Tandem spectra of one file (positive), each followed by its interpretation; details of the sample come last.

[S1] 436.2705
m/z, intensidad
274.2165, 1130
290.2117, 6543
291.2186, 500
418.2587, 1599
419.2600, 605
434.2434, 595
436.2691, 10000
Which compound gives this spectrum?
The ion is C24H38NO6+. (p = 0.99). Retention 292 s.
Fragment ions: 274.2165: C18H28NO+ | 290.2117: C18H28NO2+ | 291.2186: C15H31O5+ | 418.2587: C24H36NO5+ (loss of H2O) | 436.2691: C24H38NO6+ (precursor)

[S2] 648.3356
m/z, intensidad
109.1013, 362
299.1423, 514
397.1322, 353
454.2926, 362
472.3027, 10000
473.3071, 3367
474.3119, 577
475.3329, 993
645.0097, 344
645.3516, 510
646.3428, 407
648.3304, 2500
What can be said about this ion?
C32H51NNaO11+; most likely C32H51NO11 as [M+Na]+. No structure assigned. Likely class: Steroids and steroid derivatives. (p = 0.97). Retention 322 s.
Chance of each structure for C32H51NO11 [M+Na]+: Glycochenodeoxycholic acid 3-glucuronide, CC(CCC(=O)NCC(=O)O)C1CCC2C3C(O)CC4CC(OC5OC(C(=O)O)C(O)C(O)C5O)CCC4(C)C3CCC12C 0.14 | CC(CCC(=O)NCC(=O)O)C1CCC2C3CCC4CC(OC5OC(C(=O)O)C(O)C(O)C5O)CCC4(C)C3CC(O)C12C (in silico) 0.10 | other 0.76
Fragment ions: 472.3027: C26H43NNaO5+ | 648.3304: C32H51NNaO11+ (precursor)

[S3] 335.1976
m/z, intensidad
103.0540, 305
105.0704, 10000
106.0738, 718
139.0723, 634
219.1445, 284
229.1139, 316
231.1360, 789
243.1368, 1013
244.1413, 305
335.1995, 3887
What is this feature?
C19H23N6+; most likely C19H22N6 as [M+H]+. No structure assigned. (p = 0.98). Retention 326 s.
Chance of each structure for C19H22N6 [M+H]+: 2-N,4-N-bis(2-phenylethyl)-1,3,5-triazine-2,4,6-triamine, Nc1nc(NCCc2ccccc2)nc(NCCc2ccccc2)n1 0.05 | Cc1ccccc1CNc1nc(N)nc(NCc2ccccc2C)n1 (in silico) 0.05 | Cc1ccc(CNc2nc(N)nc(NCc3ccc(C)cc3)n2)cc1 (in silico) 0.03 | other 0.87
Fragment ions: 105.0704: C8H9+ | 231.1360: C11H15N6+ | 243.1368: C12H15N6+ (loss of C7H8) | 335.1995: C19H23N6+ (precursor)

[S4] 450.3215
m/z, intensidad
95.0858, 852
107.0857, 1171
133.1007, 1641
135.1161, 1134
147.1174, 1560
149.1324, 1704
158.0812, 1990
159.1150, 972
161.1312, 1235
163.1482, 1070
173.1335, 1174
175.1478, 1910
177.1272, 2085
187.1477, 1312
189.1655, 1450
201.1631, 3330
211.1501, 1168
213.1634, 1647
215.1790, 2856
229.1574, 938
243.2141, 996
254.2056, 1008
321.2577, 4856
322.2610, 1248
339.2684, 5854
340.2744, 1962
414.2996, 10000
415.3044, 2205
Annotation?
Tentative: Glycoursodeoxycholic acid (C26H43NO5, [M+H]+), CC(CCC(=O)NCC(=O)O)C1CCC2C3C(O)CC4CC(O)CCC4(C)C3CCC12C, or a close isomer. The spectrum does not separate it from glycodeoxycholic acid (CC(CCC(=O)NCC(=O)O)C1CCC2C3CCC4CC(O)CCC4(C)C3CC(O)C12C). (Lipids and lipid-like molecules / Steroids and steroid derivatives). Retention 351 s.
Fragment ions: 95.0858: C7H11+ | 107.0857: C8H11+ | 133.1007: C10H13+ | 147.1174: C11H15+ | 149.1324: C11H17+ | 158.0812: C7H12NO3+ | 163.1482: C12H19+ | 175.1478: C13H19+ | 177.1272: C12H17O+ | 187.1477: C14H19+ | 213.1634: C16H21+ | 215.1790: C16H23+ | 321.2577: C24H33+ | 339.2684: C24H35O+ | 414.2996: C26H40NO3+ (loss of 2 H2O)

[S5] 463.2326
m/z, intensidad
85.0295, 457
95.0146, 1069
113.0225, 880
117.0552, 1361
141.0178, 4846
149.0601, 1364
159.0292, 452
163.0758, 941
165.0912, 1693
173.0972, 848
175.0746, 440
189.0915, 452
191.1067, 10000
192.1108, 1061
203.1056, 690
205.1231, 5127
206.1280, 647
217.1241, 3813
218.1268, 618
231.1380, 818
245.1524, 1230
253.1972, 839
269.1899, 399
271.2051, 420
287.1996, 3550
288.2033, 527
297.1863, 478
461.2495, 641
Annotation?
The ion is C25H35O8+. (p = 0.98). Retention 359 s.
Fragment ions: 85.0295: C4H5O2+ | 117.0552: C5H9O3+ | 141.0178: C6H5O4+ | 149.0601: C9H9O2+ | 159.0292: C6H7O5+ | 163.0758: C10H11O2+ | 165.0912: C10H13O2+ | 173.0972: C12H13O+ | 189.0915: C12H13O2+ | 191.1067: C12H15O2+ | 205.1231: C13H17O2+ | 231.1380: C15H19O2+ | 271.2051: C19H27O+ | 297.1863: C20H25O2+

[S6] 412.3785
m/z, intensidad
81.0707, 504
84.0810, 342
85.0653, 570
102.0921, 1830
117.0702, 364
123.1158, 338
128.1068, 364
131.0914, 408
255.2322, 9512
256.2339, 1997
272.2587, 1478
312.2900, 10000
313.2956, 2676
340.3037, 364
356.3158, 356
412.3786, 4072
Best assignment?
C25H50NO3+; most likely C25H49NO3 as [M+H]+. No structure assigned. Likely class: Fatty Acyls. (p = 0.92). Retention 428 s.
Chance of each structure for C25H49NO3 [M+H]+: CCCCCCCCCCCCCC(=O)OCCN1C(C)(C)CC(O)CC1(C)C (in silico) 0.20 | other 0.80
Fragment ions: 81.0707: C6H9+ | 85.0653: C5H9O+ | 102.0921: C5H12NO+ | 255.2322: C16H31O2+ | 272.2587: C16H34NO2+ | 312.2900: C19H38NO2+ | 412.3786: C25H50NO3+ (precursor)

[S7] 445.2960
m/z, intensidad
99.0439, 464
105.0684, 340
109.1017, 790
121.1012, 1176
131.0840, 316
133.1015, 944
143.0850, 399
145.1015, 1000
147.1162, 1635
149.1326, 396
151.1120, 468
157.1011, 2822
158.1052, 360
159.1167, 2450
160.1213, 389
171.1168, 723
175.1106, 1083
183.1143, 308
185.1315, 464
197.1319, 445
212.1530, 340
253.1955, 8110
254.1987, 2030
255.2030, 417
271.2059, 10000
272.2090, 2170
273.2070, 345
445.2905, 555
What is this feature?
C27H41O5+; most likely C27H40O5 as [M+H]+. No structure assigned. Likely class: Steroids and steroid derivatives. (p = 0.97). Retention 433 s.
Fragment ions: 99.0439: C5H7O2+ | 109.1017: C8H13+ | 121.1012: C9H13+ | 133.1015: C10H13+ | 145.1015: C11H13+ | 147.1162: C11H15+ | 151.1120: C10H15O+ | 157.1011: C12H13+ | 159.1167: C12H15+ | 171.1168: C13H15+ | 253.1955: C19H25+ | 271.2059: C19H27O+

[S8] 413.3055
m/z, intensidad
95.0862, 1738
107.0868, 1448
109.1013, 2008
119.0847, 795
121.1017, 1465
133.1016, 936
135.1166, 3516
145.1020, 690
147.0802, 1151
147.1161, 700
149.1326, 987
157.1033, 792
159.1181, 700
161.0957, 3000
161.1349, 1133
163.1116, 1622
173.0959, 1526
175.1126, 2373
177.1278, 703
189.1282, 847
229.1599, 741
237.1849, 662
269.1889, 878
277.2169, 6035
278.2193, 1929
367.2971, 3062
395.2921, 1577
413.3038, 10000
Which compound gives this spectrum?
C27H41O3+; most likely C27H40O3 as [M+H]+. No structure assigned. Likely class: Steroids and steroid derivatives. (p = 0.93). Retention 482 s.
Chance of each structure for C27H40O3 [M+H]+: CC(CCCC(C)C1CCC2C3C=CC4=CC(=O)CCC4(C)C3CCC12C)C(=O)O (in silico) 0.15 | COC(=O)CCCCC(C)C1CCC2C3C=CC4=CC(=O)CCC4(C)C3CCC12C 0.04 | other 0.81
Fragment ions: 95.0862: C7H11+ | 107.0868: C8H11+ | 109.1013: C8H13+ | 121.1017: C9H13+ | 133.1016: C10H13+ | 135.1166: C10H15+ | 145.1020: C11H13+ | 147.0802: C10H11O+ | 149.1326: C11H17+ | 159.1181: C12H15+ | 161.0957: C11H13O+ | 163.1116: C11H15O+ | 173.0959: C12H13O+ | 175.1126: C12H15O+ | 177.1278: C12H17O+ | 189.1282: C13H17O+ | 229.1599: C16H21O+ | 237.1849: C15H25O2+ | 277.2169: C18H29O2+ | 413.3038: C27H41O3+ (precursor)

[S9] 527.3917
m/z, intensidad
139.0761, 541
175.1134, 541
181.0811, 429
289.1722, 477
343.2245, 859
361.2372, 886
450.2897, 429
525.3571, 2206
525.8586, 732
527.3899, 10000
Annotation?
Not annotated. Retention 491 s.

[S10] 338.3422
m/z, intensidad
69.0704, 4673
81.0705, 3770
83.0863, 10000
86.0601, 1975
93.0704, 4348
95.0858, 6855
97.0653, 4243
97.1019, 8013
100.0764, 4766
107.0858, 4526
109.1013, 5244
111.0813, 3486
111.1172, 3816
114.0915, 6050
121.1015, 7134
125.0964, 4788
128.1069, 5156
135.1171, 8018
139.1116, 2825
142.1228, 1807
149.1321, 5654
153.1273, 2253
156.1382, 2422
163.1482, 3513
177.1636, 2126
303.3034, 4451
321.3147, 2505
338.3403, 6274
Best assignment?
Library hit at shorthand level: FA 22:1 amide | C22H43NO | [M+H]+. Class: fatty acid amide. Retention 583 s.
Fragment ions: 69.0704: C5H9+ | 81.0705: C6H9+ | 83.0863: C6H11+ | 86.0601: C4H8NO+ | 93.0704: C7H9+ | 95.0858: C7H11+ | 97.0653: C6H9O+ | 97.1019: C7H13+ | 100.0764: C5H10NO+ | 107.0858: C8H11+ | 109.1013: C8H13+ | 111.0813: C7H11O+ | 111.1172: C8H15+ | 114.0915: C6H12NO+ | 121.1015: C9H13+ | 125.0964: C8H13O+ | 128.1069: C7H14NO+ | 135.1171: C10H15+ | 139.1116: C9H15O+ | 142.1228: C8H16NO+ | 149.1321: C11H17+ | 153.1273: C10H17O+ | 156.1382: C9H18NO+ | 163.1482: C12H19+ | 177.1636: C13H21+ | 321.3147: C22H41O+ (loss of NH3) | 338.3403: C22H44NO+ (precursor)

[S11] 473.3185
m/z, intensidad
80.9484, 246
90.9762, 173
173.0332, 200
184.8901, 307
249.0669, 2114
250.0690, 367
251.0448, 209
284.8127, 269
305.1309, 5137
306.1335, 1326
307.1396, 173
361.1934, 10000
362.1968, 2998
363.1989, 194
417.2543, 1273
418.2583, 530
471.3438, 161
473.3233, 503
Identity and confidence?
C29H46O3P+; most likely C29H45O3P as [M+H]+. No structure assigned. Likely class: Benzene and substituted derivatives. (p = 0.94). Retention 588 s.
Chance of each structure for C29H45O3P [M+H]+: CC(C)(C)c1ccc(OP(C)(=O)Oc2ccc(C(C)(C)C)cc2C(C)(C)C)c(C(C)(C)C)c1 0.25 | bis(2,4-ditert-butylphenyl) methyl phosphite, COP(Oc1ccc(C(C)(C)C)cc1C(C)(C)C)Oc1ccc(C(C)(C)C)cc1C(C)(C)C 0.14 | Cc1cc(C(C)(C)C)c(OP(O)Oc2ccc(C(C)(C)C)cc2C(C)(C)C)c(C(C)(C)C)c1 0.11 | other 0.50
Fragment ions: 249.0669: C13H14O3P+ | 305.1309: C17H22O3P+ | 361.1934: C21H30O3P+ | 417.2543: C25H38O3P+ (loss of C4H8) | 473.3233: C29H46O3P+ (precursor)

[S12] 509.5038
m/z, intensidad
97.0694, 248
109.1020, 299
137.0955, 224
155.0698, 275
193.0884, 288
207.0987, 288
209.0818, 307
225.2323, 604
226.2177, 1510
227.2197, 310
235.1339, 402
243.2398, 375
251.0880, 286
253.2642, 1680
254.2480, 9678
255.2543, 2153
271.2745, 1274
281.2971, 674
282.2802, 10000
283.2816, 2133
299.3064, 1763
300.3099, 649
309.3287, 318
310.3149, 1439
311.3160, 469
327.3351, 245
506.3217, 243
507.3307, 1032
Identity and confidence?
C32H65N2O2+; most likely C32H64N2O2 as [M+H]+. No structure assigned. Likely class: Fatty Acyls. (p = 0.95). Retention 668 s.
Chance of each structure for C32H64N2O2 [M+H]+: N-[2-(tetradecanoylamino)ethyl]hexadecanamide, CCCCCCCCCCCCCCCC(=O)NCCNC(=O)CCCCCCCCCCCCC 0.50 | other 0.50
Fragment ions: 225.2323: C14H29N2+ | 226.2177: C14H28NO+ | 253.2642: C16H33N2+ | 254.2480: C16H32NO+ | 271.2745: C16H35N2O+ | 281.2971: C18H37N2+ | 282.2802: C18H36NO+ | 299.3064: C18H39N2O+

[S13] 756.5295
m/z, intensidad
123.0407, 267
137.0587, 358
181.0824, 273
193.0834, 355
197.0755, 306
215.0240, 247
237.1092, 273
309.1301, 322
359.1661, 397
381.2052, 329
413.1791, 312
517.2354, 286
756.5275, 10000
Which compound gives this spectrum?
No confident match or formula. Retention 681 s.

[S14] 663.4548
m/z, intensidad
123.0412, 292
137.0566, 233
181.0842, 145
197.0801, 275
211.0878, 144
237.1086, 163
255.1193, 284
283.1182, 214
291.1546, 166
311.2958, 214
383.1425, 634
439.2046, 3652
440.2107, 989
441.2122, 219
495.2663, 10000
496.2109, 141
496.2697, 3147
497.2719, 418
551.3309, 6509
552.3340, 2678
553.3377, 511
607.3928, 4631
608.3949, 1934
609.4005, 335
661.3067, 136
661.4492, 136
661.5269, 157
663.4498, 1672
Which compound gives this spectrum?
Putatively Tris(2,4-di-tert-butylphenyl)phosphate (C42H63O4P, [M+H]+): CC(C)(C)c1ccc(OP(=O)(Oc2ccc(C(C)(C)C)cc2C(C)(C)C)Oc2ccc(C(C)(C)C)cc2C(C)(C)C)c(C(C)(C)C)c1. Belongs to Organic phosphoric acids and derivatives. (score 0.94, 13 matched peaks). Retention 713 s.
Fragment ions: 383.1425: C22H24O4P+ | 439.2046: C26H32O4P+ | 495.2663: C30H40O4P+ | 551.3309: C34H48O4P+ | 607.3928: C38H56O4P+ (loss of C4H8) | 663.4498: C42H64O4P+ (precursor)

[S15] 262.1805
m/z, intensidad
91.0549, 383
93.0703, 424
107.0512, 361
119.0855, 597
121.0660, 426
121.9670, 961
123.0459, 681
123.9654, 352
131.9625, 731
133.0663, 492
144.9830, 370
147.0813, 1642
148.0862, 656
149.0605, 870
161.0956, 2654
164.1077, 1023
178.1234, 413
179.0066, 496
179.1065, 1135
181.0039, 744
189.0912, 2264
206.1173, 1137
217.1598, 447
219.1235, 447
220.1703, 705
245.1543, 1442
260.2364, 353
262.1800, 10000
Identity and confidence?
The ion is C16H24NO2+. (p = 0.98). Retention 790 s.
Fragment ions: 91.0549: C7H7+ | 93.0703: C7H9+ | 119.0855: C9H11+ | 121.0660: C8H9O+ | 147.0813: C10H11O+ | 149.0605: C9H9O2+ | 161.0956: C11H13O+ | 164.1077: C10H14NO+ (loss of C6H10O) | 178.1234: C11H16NO+ (loss of C5H8O) | 179.1065: C11H15O2+ (loss of C5H9N) | 189.0912: C12H13O2+ (loss of C4H11N) | 206.1173: C12H16NO2+ (loss of C4H8) | 217.1598: C15H21O+ (loss of CH3NO) | 220.1703: C14H22NO+ (loss of C2H2O) | 245.1543: C16H21O2+ (loss of NH3) | 262.1800: C16H24NO2+ (precursor)

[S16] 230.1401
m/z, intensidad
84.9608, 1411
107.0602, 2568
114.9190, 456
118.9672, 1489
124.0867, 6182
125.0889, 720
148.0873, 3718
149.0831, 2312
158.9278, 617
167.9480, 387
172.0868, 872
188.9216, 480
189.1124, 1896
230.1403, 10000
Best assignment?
The ion is C12H16N5+. Likely class: Diazines. (p = 1.00). Retention 798 s.
Fragment ions: 107.0602: C6H7N2+ | 124.0867: C6H10N3+ | 148.0873: C8H10N3+ (loss of C4H6N2) | 149.0831: C7H9N4+ (loss of C5H7N) | 172.0868: C10H10N3+ (loss of C2H6N2) | 230.1403: C12H16N5+ (precursor)

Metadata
Organism: Homo sapiens
Acquired on: maXis
Preparation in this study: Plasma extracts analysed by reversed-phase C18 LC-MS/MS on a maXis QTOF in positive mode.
Material: blood plasma
Method: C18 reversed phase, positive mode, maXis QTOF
Study: ONR - Human-Plasma - QTOF
Repository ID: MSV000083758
